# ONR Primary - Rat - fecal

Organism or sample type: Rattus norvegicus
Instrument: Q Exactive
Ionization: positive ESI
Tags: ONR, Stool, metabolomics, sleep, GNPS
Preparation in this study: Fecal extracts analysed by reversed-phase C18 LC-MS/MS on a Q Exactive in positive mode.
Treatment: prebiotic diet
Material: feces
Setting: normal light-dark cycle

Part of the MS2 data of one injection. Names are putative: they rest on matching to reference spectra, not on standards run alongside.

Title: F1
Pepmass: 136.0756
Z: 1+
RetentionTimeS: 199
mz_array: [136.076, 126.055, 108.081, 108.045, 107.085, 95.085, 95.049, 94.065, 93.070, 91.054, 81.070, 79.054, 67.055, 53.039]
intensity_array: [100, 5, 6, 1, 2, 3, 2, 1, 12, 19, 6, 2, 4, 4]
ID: Ion formula C8H10NO+; adduct and structure open. Possibly formed in the source. Estimated probability 1.00.

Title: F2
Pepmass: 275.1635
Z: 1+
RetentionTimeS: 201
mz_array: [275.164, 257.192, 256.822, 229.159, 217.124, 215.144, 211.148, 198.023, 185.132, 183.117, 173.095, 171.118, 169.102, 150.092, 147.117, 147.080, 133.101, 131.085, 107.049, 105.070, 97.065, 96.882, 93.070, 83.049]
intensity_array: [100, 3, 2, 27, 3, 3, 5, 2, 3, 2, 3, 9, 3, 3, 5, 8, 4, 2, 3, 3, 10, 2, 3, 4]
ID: Ion formula C17H23O3+; adduct and structure open. Estimated probability 1.00.

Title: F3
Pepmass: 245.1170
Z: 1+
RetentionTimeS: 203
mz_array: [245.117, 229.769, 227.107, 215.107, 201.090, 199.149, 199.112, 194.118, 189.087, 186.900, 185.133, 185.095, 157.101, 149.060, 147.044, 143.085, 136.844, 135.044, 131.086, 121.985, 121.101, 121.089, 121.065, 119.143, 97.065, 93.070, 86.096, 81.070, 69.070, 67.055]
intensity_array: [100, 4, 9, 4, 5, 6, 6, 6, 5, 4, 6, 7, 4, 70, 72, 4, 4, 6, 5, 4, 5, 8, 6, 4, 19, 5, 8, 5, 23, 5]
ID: Fragments: 227.107 C15H15O2+, 149.060 C9H9O2+, 147.044 C9H7O2+, 121.065 C8H9O+, 97.065 C6H9O+, 69.070 C5H9+. The ion is best explained as C15H17O3+.

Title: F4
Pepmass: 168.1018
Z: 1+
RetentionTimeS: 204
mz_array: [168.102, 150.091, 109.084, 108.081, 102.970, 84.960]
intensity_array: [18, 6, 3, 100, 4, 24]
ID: C9H14NO2+; most likely C9H13NO2 as [M+H]+. No structure assigned. Estimated probability 0.99.

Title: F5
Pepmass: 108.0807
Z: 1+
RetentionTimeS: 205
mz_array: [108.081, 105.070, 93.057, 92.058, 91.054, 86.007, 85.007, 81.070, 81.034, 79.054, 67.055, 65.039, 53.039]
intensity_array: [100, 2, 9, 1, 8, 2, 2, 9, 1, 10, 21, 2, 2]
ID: Ion formula C7H10N+; adduct and structure open. Estimated probability 1.00.

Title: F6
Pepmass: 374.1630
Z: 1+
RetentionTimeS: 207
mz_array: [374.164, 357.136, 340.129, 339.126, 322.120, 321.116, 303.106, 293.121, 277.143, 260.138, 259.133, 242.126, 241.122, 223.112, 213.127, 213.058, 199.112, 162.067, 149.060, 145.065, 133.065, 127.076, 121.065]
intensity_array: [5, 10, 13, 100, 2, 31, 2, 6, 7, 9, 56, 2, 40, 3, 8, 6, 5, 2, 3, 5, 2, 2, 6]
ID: Ion formula C17H28NO6S+; adduct and structure open. Estimated probability 0.98.

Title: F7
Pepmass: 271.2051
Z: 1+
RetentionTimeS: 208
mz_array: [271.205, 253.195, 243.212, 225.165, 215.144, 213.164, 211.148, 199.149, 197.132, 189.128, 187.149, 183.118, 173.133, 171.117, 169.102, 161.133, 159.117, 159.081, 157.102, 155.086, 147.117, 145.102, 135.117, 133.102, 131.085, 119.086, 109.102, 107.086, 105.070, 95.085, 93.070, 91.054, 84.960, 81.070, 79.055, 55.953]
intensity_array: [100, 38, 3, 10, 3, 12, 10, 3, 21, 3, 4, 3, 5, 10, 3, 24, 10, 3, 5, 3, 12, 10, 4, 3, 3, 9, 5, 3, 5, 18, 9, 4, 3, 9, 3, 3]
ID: Ion formula C19H27O+; adduct and structure open. Estimated probability 1.00.

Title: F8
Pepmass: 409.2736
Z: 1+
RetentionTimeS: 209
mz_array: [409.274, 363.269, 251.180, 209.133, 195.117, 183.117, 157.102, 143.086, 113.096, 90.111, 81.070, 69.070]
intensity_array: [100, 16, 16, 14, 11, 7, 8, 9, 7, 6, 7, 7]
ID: Ion formula C27H37O3+; adduct and structure open. Estimated probability 1.00.

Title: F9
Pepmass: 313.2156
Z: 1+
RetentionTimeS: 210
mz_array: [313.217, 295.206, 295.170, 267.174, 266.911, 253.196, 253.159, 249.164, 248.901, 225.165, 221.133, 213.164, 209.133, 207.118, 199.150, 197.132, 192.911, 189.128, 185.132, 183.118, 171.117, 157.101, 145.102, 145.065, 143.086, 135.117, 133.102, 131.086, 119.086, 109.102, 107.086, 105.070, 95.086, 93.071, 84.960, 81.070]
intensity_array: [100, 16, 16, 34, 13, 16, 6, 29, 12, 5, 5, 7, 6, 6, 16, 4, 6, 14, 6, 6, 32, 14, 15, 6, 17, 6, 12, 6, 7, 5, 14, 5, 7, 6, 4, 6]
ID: Fragments: 267.174 C19H23O+, 249.164 C19H21+, 171.117 C13H15+, 143.086 C11H11+. Ion formula C21H29O2+; adduct and structure open. Estimated probability 1.00.

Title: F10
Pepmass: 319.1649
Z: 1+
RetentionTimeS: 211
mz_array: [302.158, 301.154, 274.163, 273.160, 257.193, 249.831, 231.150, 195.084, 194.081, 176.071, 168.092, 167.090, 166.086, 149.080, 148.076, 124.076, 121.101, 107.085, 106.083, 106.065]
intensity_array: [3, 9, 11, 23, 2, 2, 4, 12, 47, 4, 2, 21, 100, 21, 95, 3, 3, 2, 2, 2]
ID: C17H23N2O4+; most likely C17H22N2O4 as [M+H]+. No structure assigned. Estimated probability 0.93.

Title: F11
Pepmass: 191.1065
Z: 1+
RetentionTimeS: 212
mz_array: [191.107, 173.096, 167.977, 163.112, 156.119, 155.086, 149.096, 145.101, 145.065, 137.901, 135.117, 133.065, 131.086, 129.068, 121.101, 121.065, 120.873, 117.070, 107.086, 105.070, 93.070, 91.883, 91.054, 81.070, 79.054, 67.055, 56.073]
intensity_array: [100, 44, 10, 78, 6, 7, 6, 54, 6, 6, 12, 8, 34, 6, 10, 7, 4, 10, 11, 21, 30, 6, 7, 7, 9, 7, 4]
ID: Ion formula C12H15O2+; adduct and structure open. Estimated probability 1.00.

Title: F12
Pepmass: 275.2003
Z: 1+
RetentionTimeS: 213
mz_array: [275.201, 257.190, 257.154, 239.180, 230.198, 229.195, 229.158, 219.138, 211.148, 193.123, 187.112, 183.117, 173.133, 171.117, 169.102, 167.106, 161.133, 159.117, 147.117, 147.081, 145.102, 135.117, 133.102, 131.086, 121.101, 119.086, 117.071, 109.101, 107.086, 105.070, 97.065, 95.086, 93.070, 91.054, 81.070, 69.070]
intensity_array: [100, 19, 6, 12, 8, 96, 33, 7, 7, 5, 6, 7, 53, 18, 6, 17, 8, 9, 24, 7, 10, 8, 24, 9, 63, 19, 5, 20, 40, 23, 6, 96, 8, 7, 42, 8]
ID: Assigned ions: 229.195 C17H25+, 95.086 C7H11+. Ion formula C18H27O2+; adduct and structure open. Estimated probability 1.00.

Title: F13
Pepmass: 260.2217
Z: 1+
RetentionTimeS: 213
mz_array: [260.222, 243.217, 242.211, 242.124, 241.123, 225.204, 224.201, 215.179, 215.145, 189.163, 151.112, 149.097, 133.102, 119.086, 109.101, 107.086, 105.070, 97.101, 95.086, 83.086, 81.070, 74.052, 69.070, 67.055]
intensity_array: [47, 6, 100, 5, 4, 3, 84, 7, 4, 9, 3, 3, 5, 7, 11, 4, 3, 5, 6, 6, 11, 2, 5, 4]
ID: Main product ions: 242.211 C14H28NO2+, 224.201 C14H26NO+. C14H30NO3+; most likely C14H29NO3 as [M+H]+. No structure assigned. Estimated probability 0.99.

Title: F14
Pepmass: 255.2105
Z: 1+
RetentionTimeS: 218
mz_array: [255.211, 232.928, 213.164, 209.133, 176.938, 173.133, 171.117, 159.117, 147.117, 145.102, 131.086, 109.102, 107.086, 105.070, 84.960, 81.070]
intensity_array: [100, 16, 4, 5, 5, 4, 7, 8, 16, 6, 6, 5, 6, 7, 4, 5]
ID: Main product ions: 171.117 C13H15+, 159.117 C12H15+, 147.117 C11H15+, 105.070 C8H9+. Ion formula C19H27+; adduct and structure open. Estimated probability 1.00.
Structure candidates, most likely first: Androsterone, CC12CCC3C(CCC4CC(O)CCC43C)C1CCC2=O as [M+H-2H2O]+, p=0.21; CC12C=CCC1C1=CC=C3CCCCC3(C)C1CC2 as [M+H]+, p=0.04; not listed, p=0.75

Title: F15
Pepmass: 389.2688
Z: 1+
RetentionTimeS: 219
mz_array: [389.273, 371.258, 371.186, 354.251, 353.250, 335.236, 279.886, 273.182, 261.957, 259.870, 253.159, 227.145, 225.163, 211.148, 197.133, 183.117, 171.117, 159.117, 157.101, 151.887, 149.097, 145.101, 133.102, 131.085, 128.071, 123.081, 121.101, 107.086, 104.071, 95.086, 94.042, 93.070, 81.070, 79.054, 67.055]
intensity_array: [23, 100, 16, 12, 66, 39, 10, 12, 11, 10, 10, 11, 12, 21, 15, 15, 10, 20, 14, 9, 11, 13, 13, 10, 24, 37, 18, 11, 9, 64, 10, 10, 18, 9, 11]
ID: Ion formula C24H37O4+; adduct and structure open. Class: Steroids and steroid derivatives. Estimated probability 1.00.
Structure candidates, most likely first: 9(11),(5beta)-Cholenic acid-3alpha-ol-12-one, CC(CCC(=O)O)C1CCC2C3CCC4CC(O)CCC4(C)C3=CC(=O)C12C as [M+H]+, p=0.06; 3beta,7alpha,12alpha-Trihydroxychol-5-en-24-oic Acid, CC(CCC(=O)O)C1CCC2C3C(O)C=C4CC(O)CCC4(C)C3CC(O)C12C as [M+H-H2O]+, p=0.05; not listed, p=0.89

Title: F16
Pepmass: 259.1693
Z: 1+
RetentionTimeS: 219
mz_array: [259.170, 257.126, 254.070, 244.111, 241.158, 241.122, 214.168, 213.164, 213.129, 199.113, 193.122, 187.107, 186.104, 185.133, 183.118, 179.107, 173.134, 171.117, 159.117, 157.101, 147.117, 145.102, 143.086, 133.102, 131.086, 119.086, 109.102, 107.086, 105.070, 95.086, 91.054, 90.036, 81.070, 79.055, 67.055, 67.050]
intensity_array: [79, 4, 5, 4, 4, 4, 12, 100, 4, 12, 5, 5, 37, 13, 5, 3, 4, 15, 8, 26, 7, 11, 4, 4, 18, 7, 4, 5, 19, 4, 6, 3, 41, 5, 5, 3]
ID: Ion formula C17H23O2+; adduct and structure open. Estimated probability 1.00.

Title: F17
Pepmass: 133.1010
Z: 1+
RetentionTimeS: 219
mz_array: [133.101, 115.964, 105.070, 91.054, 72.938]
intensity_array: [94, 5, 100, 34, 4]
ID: Ion formula C10H13+; adduct and structure open. Estimated probability 1.00.

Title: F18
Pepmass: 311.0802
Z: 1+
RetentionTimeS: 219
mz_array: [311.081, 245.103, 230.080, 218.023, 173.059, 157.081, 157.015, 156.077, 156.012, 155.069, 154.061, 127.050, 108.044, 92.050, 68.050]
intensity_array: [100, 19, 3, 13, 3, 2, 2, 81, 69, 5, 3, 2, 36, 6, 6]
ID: Fragment formulas: 245.103 C12H13N4O2+, 156.077 C6H10N3O2+, 156.012 C6H6NO2S+, 108.044 C6H6NO+. C12H14N4O4S, seen as [M+H]+. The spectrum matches Sulfadimethoxine, c1cc(S(=O)(=O)Nc2cc(OC)nc(OC)n2)ccc1N (MSI level 2). The spectrum does not separate it from Sulfadoxine (COc1ncnc(NS(=O)(=O)c2ccc(N)cc2)c1OC).
